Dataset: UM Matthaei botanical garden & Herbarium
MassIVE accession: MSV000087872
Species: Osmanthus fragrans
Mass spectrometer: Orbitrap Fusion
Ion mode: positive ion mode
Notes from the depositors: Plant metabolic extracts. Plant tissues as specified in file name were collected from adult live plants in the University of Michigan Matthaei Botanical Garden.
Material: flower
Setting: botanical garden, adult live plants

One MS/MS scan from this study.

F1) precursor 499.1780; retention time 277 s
- 205.0832 -> 62 <C10H14NaO3+>
- 305.0634 -> 3 <C13H14NaO7+>
- 317.0838 -> 66 <C11H18NaO9+>
- 337.0888 -> 31 <C14H18NaO8+>
- 499.1808 -> 100 <precursor>
Likely formula C21H32O12 ([M+Na]+, ion C21H32NaO12+).
